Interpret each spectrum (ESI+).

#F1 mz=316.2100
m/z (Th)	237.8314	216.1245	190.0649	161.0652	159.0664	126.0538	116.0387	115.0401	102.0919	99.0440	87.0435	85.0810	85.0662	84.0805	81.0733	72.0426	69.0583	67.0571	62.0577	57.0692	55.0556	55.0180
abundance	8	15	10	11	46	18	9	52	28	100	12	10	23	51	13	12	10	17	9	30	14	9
Ion C16H30NO5+, likely [M+H]+ of C16H29NO5; structure open. Estimated probability 0.95. Observed at 0.8 min.
Annotated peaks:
  55.0180 = C3H3O+
  55.0556 = C4H7+
  57.0692 = C4H9+
  84.0805 = C5H10N+
  85.0662 = C5H9O+
  87.0435 = C4H7O2+
  99.0440 = C5H7O2+
  102.0919 = C5H12NO+
  115.0401 = C5H7O3+
  126.0538 = C6H8NO2+
  159.0664 = C7H11O4+
  216.1245 = C10H18NO4+
Candidates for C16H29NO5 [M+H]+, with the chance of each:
  0.49 COC(=O)CCC(=O)OCCN1C(C)(C)CC(O)CC1(C)C
  0.15 C=C(CC(=O)OC)OOCCN1C(C)(C)CC(O)CC1(C)C
  0.06 COC(=O)CCC(=O)OCCN1C(C)(C)CCC(O)C1(C)C
  0.30 other

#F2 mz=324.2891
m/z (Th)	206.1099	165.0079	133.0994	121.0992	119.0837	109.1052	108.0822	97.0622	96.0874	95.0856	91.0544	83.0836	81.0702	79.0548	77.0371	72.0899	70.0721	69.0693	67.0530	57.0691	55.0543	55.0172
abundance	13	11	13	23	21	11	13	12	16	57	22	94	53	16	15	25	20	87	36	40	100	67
The ion is C20H38NO2+. Estimated probability 0.94. Observed at 3.8 min.
Annotated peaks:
  55.0172 = C3H3O+
  55.0543 = C4H7+
  57.0691 = C4H9+
  67.0530 = C5H7+
  69.0693 = C5H9+
  77.0371 = C6H5+
  79.0548 = C6H7+
  81.0702 = C6H9+
  91.0544 = C7H7+
  95.0856 = C7H11+

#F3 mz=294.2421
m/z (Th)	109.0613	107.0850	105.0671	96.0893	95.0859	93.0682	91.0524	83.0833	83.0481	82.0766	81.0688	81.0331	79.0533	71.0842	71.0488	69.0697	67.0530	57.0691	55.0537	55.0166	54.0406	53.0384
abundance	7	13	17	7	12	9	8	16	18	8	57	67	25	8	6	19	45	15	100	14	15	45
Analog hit: N-(2-methylpropyl)dodeca-2,4-dienamide | CCCCCCCC=CC=CC(O)=NCC(C)C | [M+H]+ | delta +42.0106 | +C2H2O. Ion C18H32NO2+, neutral C18H31NO2. The scaffold is a hypothesis. Observed at 3.2 min.
Annotated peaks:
  53.0384 = C4H5+
  55.0166 = C3H3O+
  55.0537 = C4H7+
  57.0691 = C4H9+
  67.0530 = C5H7+
  69.0697 = C5H9+
  79.0533 = C6H7+
  81.0331 = C5H5O+
  81.0688 = C6H9+
  83.0481 = C5H7O+
  95.0859 = C7H11+
  107.0850 = C8H11+

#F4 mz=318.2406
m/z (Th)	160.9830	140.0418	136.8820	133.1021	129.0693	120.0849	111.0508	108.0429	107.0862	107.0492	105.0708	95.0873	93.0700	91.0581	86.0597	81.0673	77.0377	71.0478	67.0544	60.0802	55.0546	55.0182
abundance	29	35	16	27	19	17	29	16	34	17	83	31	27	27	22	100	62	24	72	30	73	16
The ion is C18H33NNaO2+. This ion alone may not settle the call. Estimated probability 0.97. Observed at 3.4 min.
Annotated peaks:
  55.0182 = C3H3O+
  55.0546 = C4H7+
  60.0802 = C3H10N+
  67.0544 = C5H7+
  71.0478 = C4H7O+
  77.0377 = C6H5+
  86.0597 = C4H8NO+
  93.0700 = C7H9+
  105.0708 = C8H9+
  107.0492 = C7H7O+
  107.0862 = C8H11+
  129.0693 = C10H9+
  133.1021 = C10H13+

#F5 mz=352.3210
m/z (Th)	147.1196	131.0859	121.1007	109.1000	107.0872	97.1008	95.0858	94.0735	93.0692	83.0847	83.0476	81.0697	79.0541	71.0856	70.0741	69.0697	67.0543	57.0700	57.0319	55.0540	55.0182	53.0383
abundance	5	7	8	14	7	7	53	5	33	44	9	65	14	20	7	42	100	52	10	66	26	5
The ion is C22H42NO2+. Estimated probability 0.99. Observed at 4.1 min.
Annotated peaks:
  53.0383 = C4H5+
  55.0182 = C3H3O+
  55.0540 = C4H7+
  57.0700 = C4H9+
  67.0543 = C5H7+
  69.0697 = C5H9+
  71.0856 = C5H11+
  79.0541 = C6H7+
  81.0697 = C6H9+
  83.0476 = C5H7O+
  83.0847 = C6H11+
  93.0692 = C7H9+
  95.0858 = C7H11+
  97.1008 = C7H13+
  109.1000 = C8H13+
  121.1007 = C9H13+
  131.0859 = C10H11+

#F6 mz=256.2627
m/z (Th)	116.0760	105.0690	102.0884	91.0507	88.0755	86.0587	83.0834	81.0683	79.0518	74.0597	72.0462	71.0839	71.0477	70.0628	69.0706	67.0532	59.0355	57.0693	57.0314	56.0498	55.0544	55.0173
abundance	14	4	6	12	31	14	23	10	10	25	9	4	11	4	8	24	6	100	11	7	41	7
Ion C16H34NO+, likely [M+H]+ of C16H33NO; structure open. Estimated probability 0.97. Observed at 4.1 min.
Annotated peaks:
  55.0173 = C3H3O+
  55.0544 = C4H7+
  56.0498 = C3H6N+
  57.0693 = C4H9+
  67.0532 = C5H7+
  69.0706 = C5H9+
  71.0477 = C4H7O+
  74.0597 = C3H8NO+
  81.0683 = C6H9+
  86.0587 = C4H8NO+
  88.0755 = C4H10NO+
Candidates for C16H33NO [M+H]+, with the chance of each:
  0.08 Palmitamide, CCCCCCCCCCCCCCCC(N)=O
  0.92 other

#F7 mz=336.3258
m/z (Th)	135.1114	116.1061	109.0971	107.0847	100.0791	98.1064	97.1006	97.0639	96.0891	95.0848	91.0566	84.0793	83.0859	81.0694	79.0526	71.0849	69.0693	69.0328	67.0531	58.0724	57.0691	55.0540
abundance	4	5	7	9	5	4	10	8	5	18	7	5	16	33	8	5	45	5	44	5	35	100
The ion is C22H42NO+. Estimated probability 0.94. Observed at 4.0 min.
Annotated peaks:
  55.0540 = C4H7+
  57.0691 = C4H9+
  67.0531 = C5H7+
  69.0328 = C4H5O+
  69.0693 = C5H9+
  71.0849 = C5H11+
  79.0526 = C6H7+
  81.0694 = C6H9+
  83.0859 = C6H11+
  84.0793 = C5H10N+
  95.0848 = C7H11+
  97.0639 = C6H9O+
  97.1006 = C7H13+
  107.0847 = C8H11+
  116.1061 = C6H14NO+

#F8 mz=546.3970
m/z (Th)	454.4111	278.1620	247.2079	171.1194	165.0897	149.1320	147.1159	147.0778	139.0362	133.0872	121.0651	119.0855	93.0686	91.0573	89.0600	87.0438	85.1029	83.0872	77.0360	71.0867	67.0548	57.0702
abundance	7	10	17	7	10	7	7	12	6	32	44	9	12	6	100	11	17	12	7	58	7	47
Ion C29H56NO8+, likely [M+NH4]+ of C29H52O8; structure open. Likely class: Phenol ethers. Estimated probability 0.91. Observed at 3.5 min.
Annotated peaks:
  57.0702 = C4H9+
  67.0548 = C5H7+
  71.0867 = C5H11+
  87.0438 = C4H7O2+
  93.0686 = C7H9+
  119.0855 = C9H11+
  121.0651 = C8H9O+
  147.1159 = C11H15+
  149.1320 = C11H17+
  165.0897 = C10H13O2+
  278.1620 = C12H24NO6+
Candidates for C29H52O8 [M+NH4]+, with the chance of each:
  0.55 CCCCCCCCCc1ccc(OCCOCCOCCOCCOCCOCCOCCO)cc1
  0.09 CCCCCCC(C)(C)c1ccc(OCCOCCOCCOCCOCCOCCOCCO)cc1
  0.04 CCC(C)CCC(CC)c1ccc(OCCOCCOCCOCCOCCOCCOCCO)cc1
  0.32 other

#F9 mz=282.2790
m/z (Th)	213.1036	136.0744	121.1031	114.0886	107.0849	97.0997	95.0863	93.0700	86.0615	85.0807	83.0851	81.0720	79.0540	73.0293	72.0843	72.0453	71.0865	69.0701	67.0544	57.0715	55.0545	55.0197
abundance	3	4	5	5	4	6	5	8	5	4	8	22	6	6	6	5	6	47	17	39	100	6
The ion is C18H36NO+. Likely class: Fatty Acyls. Estimated probability 1.00. Observed at 4.1 min.
Annotated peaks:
  55.0545 = C4H7+
  67.0544 = C5H7+
  69.0701 = C5H9+
  71.0865 = C5H11+
  72.0453 = C3H6NO+
  79.0540 = C6H7+
  83.0851 = C6H11+
  93.0700 = C7H9+
  95.0863 = C7H11+
  97.0997 = C7H13+
  107.0849 = C8H11+

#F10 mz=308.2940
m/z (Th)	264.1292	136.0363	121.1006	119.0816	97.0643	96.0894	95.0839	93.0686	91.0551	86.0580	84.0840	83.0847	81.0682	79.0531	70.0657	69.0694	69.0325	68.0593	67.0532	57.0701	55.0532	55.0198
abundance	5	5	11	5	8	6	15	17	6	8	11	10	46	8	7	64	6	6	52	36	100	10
The ion is C20H38NO+. Estimated probability 0.98. Observed at 3.6 min.
Annotated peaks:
  55.0532 = C4H7+
  57.0701 = C4H9+
  67.0532 = C5H7+
  69.0325 = C4H5O+
  69.0694 = C5H9+
  70.0657 = C4H8N+
  79.0531 = C6H7+
  83.0847 = C6H11+
  91.0551 = C7H7+
  93.0686 = C7H9+
  97.0643 = C6H9O+
  121.1006 = C9H13+

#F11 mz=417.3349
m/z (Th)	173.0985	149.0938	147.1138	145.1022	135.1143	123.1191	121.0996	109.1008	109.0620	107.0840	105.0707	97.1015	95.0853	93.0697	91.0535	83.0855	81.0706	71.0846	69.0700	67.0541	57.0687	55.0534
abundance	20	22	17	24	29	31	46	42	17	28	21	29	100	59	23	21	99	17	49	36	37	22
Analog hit: Ergosterol peroxide | CC(C)C(C)C=CC(C)C1CCC2C1(C)CCC1C23C=CC2(CC(O)CCC12C)OO3 | [M+H]+ | delta -12.0000 | -C. Ion C27H45O3+, neutral C27H44O3. Treat the relationship as a lead only. Observed at 4.4 min.
Annotated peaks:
  55.0534 = C4H7+
  57.0687 = C4H9+
  67.0541 = C5H7+
  69.0700 = C5H9+
  71.0846 = C5H11+
  81.0706 = C6H9+
  83.0855 = C6H11+
  91.0535 = C7H7+
  93.0697 = C7H9+
  95.0853 = C7H11+
  97.1015 = C7H13+
  105.0707 = C8H9+
  107.0840 = C8H11+
  109.1008 = C8H13+
  121.0996 = C9H13+
  145.1022 = C11H13+

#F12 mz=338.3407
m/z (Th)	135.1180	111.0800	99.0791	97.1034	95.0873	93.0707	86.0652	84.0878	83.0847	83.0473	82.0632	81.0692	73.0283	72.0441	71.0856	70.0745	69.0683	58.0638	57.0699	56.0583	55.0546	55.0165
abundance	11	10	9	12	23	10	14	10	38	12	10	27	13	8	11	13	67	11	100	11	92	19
Ion C22H44NO+, likely [M+H]+ of C22H43NO; structure open. Likely class: Fatty Acyls. Estimated probability 0.93. Observed at 4.9 min.
Annotated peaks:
  55.0165 = C3H3O+
  55.0546 = C4H7+
  57.0699 = C4H9+
  58.0638 = C3H8N+
  69.0683 = C5H9+
  71.0856 = C5H11+
  72.0441 = C3H6NO+
  81.0692 = C6H9+
  83.0847 = C6H11+
  93.0707 = C7H9+
  99.0791 = C6H11O+
  111.0800 = C7H11O+
  135.1180 = C10H15+

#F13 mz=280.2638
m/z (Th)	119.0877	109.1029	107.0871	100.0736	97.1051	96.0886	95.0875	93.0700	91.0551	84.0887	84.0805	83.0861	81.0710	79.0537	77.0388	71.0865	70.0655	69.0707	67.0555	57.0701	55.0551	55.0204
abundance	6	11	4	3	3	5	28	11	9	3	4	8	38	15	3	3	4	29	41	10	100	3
The ion is C18H34NO+. Estimated probability 1.00. Observed at 3.2 min.
Annotated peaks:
  55.0551 = C4H7+
  57.0701 = C4H9+
  67.0555 = C5H7+
  69.0707 = C5H9+
  70.0655 = C4H8N+
  79.0537 = C6H7+
  81.0710 = C6H9+
  83.0861 = C6H11+
  91.0551 = C7H7+
  93.0700 = C7H9+

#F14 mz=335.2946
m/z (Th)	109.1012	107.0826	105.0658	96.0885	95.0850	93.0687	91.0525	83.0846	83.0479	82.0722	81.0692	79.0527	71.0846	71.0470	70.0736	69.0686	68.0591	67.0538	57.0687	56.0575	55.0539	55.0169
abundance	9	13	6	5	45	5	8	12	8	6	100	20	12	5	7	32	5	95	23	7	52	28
The ion is C22H39O2+. Estimated probability 0.99. Observed at 4.1 min.
Annotated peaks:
  55.0169 = C3H3O+
  55.0539 = C4H7+
  57.0687 = C4H9+
  67.0538 = C5H7+
  69.0686 = C5H9+
  71.0846 = C5H11+
  79.0527 = C6H7+
  81.0692 = C6H9+
  83.0479 = C5H7O+
  83.0846 = C6H11+
  93.0687 = C7H9+
  95.0850 = C7H11+
  109.1012 = C8H13+

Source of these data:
Source given for the study: Marine sponges, algae and tunicates
Study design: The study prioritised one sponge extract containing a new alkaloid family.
Preparation in this study: Ethanol extracts partitioned with n-BuOH, analysed by UPLC-QTOF-MS/MS (Agilent 6545); pure compounds run as authentic standards.
Sample: material: marine sponge n-BuOH extract; extract: n-BuOH partition of EtOH extract; method: UPLC-QTOF MS/MS, Agilent 6545
Data set: Marine Specimens Lab
MassIVE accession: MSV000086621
